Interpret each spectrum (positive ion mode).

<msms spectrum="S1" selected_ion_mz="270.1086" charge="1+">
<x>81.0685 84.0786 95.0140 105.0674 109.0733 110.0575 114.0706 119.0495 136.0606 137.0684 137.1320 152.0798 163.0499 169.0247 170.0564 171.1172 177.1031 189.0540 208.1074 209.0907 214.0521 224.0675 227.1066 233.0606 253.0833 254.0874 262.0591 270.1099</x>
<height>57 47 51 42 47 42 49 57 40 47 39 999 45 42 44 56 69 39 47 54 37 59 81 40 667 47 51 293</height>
<annotation>"" "" "C5H3O2+" "" "" "" "" "C8H7O+" "C4H10NO4+" "" "" "" "" "C6H5N2O4+" "C6H8N3O3+" "" "C10H13N2O+" "" "" "" "" "C9H10N3O4+" "" "" "C11H13N2O5+" "" "" "C11H16N3O5+ precursor"</annotation>
</msms>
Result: Level 4: C11H16N3O5+. Retention time: 149 s.

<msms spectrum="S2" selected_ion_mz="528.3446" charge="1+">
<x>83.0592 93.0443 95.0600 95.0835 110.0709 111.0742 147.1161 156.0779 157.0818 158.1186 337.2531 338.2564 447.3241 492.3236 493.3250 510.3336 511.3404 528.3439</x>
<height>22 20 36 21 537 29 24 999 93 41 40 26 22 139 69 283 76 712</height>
<annotation>"" "" "" "" "C5H8N3+" "" "" "C6H10N3O2+" "" "C8H16NO2+" "" "" "" "C30H42N3O3+" "" "C30H44N3O4+" "" "C30H46N3O5+ precursor"</annotation>
</msms>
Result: Composition C30H46N3O5+; not identified further. Retention time: 220 s.

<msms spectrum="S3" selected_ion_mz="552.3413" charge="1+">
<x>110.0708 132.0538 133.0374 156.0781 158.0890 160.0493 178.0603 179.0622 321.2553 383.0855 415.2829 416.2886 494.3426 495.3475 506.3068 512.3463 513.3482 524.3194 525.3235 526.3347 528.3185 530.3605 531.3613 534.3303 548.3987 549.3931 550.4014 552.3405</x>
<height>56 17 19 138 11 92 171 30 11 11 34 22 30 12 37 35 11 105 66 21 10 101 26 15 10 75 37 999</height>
<annotation>"" "C5H7N3Na+" "C5H6N2NaO+" "" "" "C6H7N3NaO+" "C6H9N3NaO2+" "" "" "" "C24H40NaO4+" "C22H39N3NaO3+" "C30H44N3O3+" "" "" "" "" "" "" "" "" "" "" "C30H45N3NaO4+" "" "" "" "C30H47N3NaO5+ precursor"</annotation>
</msms>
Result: His-CDCA, CC(CCC(=O)NC(Cc1cnc[nH]1)C(=O)O)C1CCC2C3C(O)CC4CC(O)CCC4(C)C3CCC12C or a close isomer (C30H47N3O5, [M+Na]+). Retention time: 226 s.

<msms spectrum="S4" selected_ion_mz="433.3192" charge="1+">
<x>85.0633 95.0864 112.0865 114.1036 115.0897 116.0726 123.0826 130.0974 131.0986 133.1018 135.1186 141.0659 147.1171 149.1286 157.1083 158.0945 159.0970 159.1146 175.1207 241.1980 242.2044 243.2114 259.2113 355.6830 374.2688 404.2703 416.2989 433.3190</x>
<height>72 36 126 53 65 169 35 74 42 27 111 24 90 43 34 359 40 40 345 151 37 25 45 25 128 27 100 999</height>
<annotation>"" "C7H11+" "C5H10N3+" "C5H12N3+" "" "" "" "C5H12N3O+" "" "C10H13+" "" "C6H9N2O2+" "C11H15+" "C6H17N2O2+" "C6H13N4O+" "" "" "" "C6H15N4O2+" "" "C18H26+•" "C18H27+" "" "" "" "" "" "C24H41N4O3+ precursor"</annotation>
</msms>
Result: Likely formula C24H40N4O3 ([M+H]+, ion C24H41N4O3+). Retention time: 232 s.

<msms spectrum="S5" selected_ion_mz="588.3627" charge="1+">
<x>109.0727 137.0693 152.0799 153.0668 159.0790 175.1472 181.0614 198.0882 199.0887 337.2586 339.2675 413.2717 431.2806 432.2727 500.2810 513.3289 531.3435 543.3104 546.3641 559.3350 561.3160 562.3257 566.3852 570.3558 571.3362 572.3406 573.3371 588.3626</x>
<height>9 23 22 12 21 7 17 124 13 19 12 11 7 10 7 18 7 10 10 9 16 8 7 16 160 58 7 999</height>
<annotation>"" "C5H10N2NaO+" "C5H11N3NaO+" "C7H9N2O2+" "C9H12NaO+" "" "C8H9N2O3+" "C8H12N3O3+" "" "" "" "C26H37O4+" "" "" "" "" "" "" "" "C29H48N2NaO7+" "" "" "" "C30H49N3NaO6+" "C30H48N2NaO7+" "" "" "C30H51N3NaO7+ precursor"</annotation>
</msms>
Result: Likely formula C30H51N3O7 ([M+Na]+, ion C30H51N3NaO7+). Retention time: 245 s.

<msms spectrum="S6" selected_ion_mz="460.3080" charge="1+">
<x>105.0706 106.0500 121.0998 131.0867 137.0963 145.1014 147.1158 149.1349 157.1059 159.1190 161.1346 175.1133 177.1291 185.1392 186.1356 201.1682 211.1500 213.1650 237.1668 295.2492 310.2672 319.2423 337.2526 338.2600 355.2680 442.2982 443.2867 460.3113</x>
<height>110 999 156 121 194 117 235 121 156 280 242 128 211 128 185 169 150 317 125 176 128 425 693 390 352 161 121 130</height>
<annotation>"C8H9+" "C3H8NO3+" "" "C10H11+" "C9H13O+" "C11H13+" "" "" "" "" "" "C12H15O+" "C12H17O+" "" "" "" "C16H19+" "C16H21+" "" "" "C23H34+•" "C24H31+" "C24H33O+" "" "" "C27H40NO4+" "" "C27H42NO5+ precursor"</annotation>
</msms>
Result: Composition C27H42NO5+; not identified further. Likely class: Steroids and steroid derivatives. Retention time: 249 s.

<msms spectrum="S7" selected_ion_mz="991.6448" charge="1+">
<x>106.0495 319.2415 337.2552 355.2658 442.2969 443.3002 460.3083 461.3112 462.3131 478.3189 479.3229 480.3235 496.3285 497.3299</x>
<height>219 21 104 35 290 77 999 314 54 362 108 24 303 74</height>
<annotation>"C3H8NO3+" "" "C24H33O+" "" "C27H40NO4+" "" "C27H42NO5+" "" "" "C27H44NO6+" "" "" "C27H46NO7+" ""</annotation>
</msms>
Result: Composition C54H91N2O14+; not identified further. Likely class: Steroids and steroid derivatives. Retention time: 250 s.

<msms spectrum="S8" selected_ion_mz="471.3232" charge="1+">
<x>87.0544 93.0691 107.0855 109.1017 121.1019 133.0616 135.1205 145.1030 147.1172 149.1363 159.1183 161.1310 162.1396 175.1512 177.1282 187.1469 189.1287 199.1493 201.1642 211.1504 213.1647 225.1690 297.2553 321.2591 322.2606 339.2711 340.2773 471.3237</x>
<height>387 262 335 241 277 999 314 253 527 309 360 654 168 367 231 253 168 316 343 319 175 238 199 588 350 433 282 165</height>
<annotation>"" "" "C8H11+" "C8H13+" "C9H13+" "C4H9N2O3+" "" "" "C11H15+" "" "C12H15+" "" "" "" "C12H17O+" "" "C13H17O+" "C15H19+" "C15H21+" "" "C16H21+" "" "C17H33N2O2+" "C24H33+" "" "" "C24H36O+•" "C28H43N2O4+ precursor"</annotation>
</msms>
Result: Composition C28H43N2O4+; not identified further. Retention time: 257 s.

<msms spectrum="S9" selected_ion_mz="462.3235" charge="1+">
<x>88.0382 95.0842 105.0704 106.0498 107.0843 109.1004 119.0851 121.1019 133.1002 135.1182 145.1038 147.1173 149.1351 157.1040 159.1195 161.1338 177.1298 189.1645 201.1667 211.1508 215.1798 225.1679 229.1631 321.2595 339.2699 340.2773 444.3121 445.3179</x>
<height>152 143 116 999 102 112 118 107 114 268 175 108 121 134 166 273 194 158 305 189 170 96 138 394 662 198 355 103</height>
<annotation>"" "" "C8H9+" "C3H8NO3+" "" "" "C9H11+" "C9H13+" "" "C10H15+" "" "C11H15+" "" "" "" "C12H17+" "" "C14H21+" "" "" "C16H23+" "" "" "C24H33+" "" "C24H36O+•" "C27H42NO4+" ""</annotation>
</msms>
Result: Composition C27H44NO5+; not identified further. Likely class: Steroids and steroid derivatives. Retention time: 263 s.

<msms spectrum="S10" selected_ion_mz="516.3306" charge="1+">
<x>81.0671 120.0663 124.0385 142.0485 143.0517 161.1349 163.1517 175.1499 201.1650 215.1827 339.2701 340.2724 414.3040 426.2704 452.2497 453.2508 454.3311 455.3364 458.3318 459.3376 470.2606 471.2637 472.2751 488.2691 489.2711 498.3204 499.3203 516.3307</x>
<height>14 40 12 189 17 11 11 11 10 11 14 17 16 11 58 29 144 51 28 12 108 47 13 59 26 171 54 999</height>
<annotation>"" "C4H10NO3+" "" "C4H9NNaO3+" "" "" "" "C13H19+" "C15H21+" "" "" "" "C26H40NO3+" "" "" "" "C27H45NNaO3+" "" "" "" "" "" "" "" "" "C28H45NNaO5+" "" "C28H47NNaO6+ precursor"</annotation>
</msms>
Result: Neutral formula C28H47NO6 ([M+Na]+); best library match Thr-UDCA, SMILES CC(O)C(NC(=O)CCC(C)C1CCC2C3C(O)CC4CC(O)CCC4(C)C3CCC12C)C(=O)O. Ambiguous: Thr-HDCA (CC(O)C(NC(=O)CCC(C)C1CCC2C3CC(O)C4CC(O)CCC4(C)C3CCC12C)C(=O)O) fits too. Retention time: 275 s.

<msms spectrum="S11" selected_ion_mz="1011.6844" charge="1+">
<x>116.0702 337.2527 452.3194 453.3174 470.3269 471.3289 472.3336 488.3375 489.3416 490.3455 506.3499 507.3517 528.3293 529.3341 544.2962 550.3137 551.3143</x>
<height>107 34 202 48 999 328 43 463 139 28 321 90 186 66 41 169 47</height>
<annotation>"C5H10NO2+" "" "C29H42NO3+" "" "C29H44NO4+" "" "" "C29H46NO5+" "" "" "C29H48NO6+" "" "" "" "" "" ""</annotation>
</msms>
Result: Tentative composition C58H95N2O12+. Retention time: 295 s.

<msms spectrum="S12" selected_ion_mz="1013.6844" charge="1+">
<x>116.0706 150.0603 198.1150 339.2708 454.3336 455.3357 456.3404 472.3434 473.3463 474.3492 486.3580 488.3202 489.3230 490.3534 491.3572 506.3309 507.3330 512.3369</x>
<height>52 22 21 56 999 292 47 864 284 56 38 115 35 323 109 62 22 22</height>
<annotation>"C5H10NO2+" "" "" "" "C29H44NO3+" "" "" "C29H46NO4+" "" "" "" "" "" "" "" "" "" ""</annotation>
</msms>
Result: Asn-UDCA, C28H46N2O6, [2M+H]+, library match (level 2). SMILES CC(CCC(=O)NC(CC(N)=O)C(=O)O)C1CCC2C3C(O)CC4CC(O)CCC4(C)C3CCC12C. Retention time: 317 s.

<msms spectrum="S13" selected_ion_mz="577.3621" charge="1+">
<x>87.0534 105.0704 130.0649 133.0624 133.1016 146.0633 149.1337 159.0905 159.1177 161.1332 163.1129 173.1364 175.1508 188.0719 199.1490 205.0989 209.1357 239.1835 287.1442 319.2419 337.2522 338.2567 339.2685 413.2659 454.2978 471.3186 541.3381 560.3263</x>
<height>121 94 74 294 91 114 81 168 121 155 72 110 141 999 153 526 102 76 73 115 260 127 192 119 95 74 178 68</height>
<annotation>"" "C8H9+" "C9H8N+" "" "C10H13+" "" "C11H17+" "" "C12H15+" "C12H17+" "C11H15O+" "" "" "C11H10NO2+" "C15H19+" "C11H13N2O2+" "" "" "C21H19O+" "C24H31+" "" "" "" "" "C28H40NO4+" "" "" ""</annotation>
</msms>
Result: Composition C35H49N2O5+; not identified further. Retention time: 328 s.
Candidates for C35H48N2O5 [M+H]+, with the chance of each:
- CC(CCC(=O)NC(Cc1c[nH]c2ccccc12)C(=O)O)C1CCC2C3C(=O)CC4CC(O)CCC4(C)C3CCC12C: 28%
- CC(CCC(=O)NC(Cc1c[nH]c2ccccc12)C(=O)O)C1CCC2C3CCC4CC(=O)CCC4(C)C3CC(O)C12C (in silico): 4%
- other: 68%

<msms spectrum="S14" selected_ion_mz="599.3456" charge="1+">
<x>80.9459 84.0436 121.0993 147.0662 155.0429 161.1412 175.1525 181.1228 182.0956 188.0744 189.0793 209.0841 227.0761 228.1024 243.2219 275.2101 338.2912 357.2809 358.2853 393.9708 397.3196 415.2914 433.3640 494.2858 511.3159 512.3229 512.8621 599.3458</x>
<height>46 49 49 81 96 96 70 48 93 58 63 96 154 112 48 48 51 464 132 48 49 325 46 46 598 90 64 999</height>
<annotation>"" "" "" "C6H11O4+" "C4H8N2NaO3+" "" "" "C11H17O2+" "C11H13NNa+" "" "C11H11NO2+•" "C14H11NO+•" "" "C14H14NO2+" "" "C15H28N2NaO+" "" "C24H37O2+" "" "" "C24H42N2NaO+" "" "" "" "C28H44N2NaO5+" "" "" "C35H48N2NaO5+ precursor"</annotation>
</msms>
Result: Composition C35H48N2NaO5+; not identified further. Another ion of the same compound would help confirm this. Retention time: 328 s.

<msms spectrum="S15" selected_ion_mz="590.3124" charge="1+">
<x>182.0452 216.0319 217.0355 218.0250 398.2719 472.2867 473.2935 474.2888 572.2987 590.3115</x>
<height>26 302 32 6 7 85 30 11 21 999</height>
<annotation>"C8H8NO4+" "C6H11NNaO4S+" "" "" "" "" "" "" "" "C30H49NNaO7S+ precursor"</annotation>
</msms>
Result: Likely formula C30H49NO7S ([M+Na]+, ion C30H49NNaO7S+). Likely class: Steroids and steroid derivatives. Retention time: 365 s.

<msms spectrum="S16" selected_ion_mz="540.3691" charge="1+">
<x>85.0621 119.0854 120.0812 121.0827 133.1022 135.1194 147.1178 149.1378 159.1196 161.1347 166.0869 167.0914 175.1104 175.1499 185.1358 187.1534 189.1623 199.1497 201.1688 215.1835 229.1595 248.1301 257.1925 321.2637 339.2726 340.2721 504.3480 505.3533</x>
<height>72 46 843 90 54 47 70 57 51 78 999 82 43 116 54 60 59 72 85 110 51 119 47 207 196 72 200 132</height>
<annotation>"" "C9H11+" "C8H10N+" "" "C10H13+" "" "C11H15+" "" "" "" "C9H12NO2+" "" "" "C13H19+" "" "" "" "C15H19+" "" "" "C16H21O+" "C14H18NO3+" "C18H25O+" "C17H37O5+" "" "" "C33H46NO3+" ""</annotation>
</msms>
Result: Phe-DCA, CC(CCC(=O)NC(Cc1ccccc1)C(=O)O)C1CCC2C3CCC4CC(O)CCC4(C)C3CC(O)C12C or a close isomer (C33H49NO5, [M+H]+). Likely class: Steroids and steroid derivatives. Retention time: 376 s.
Candidates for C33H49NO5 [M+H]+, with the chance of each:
- Phe-DCA, CC(CCC(=O)NC(Cc1ccccc1)C(=O)O)C1CCC2C3CCC4CC(O)CCC4(C)C3CC(O)C12C: 49%
- Phenylalanine conjugated chenodeoxycholic acid, CC(CCC(=O)NC(Cc1ccccc1)C(=O)O)C1CCC2C3C(O)CC4CC(O)CCC4(C)C3CCC12C: 4%
- other: 47%

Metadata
Mass spectrometer: maXis
Study design: Synthetic mixtures of conjugated bile acids were made by coupling bile acids with amino acids and analysed by LC-MS/MS to build reference spectra. These standards support reverse metabolomics searches of public data. There are no biological groups to compare.
Material: synthetic conjugated bile acid mixture (bile acids CA, CDCA, DCA, HDCA, UDCA, muricholic acids with amino acids)
Run type: standard
Method: maXis Q-ToF LC-MS/MS
Dataset: Synthetic Conjugated Bile Acid Mixtures qtof
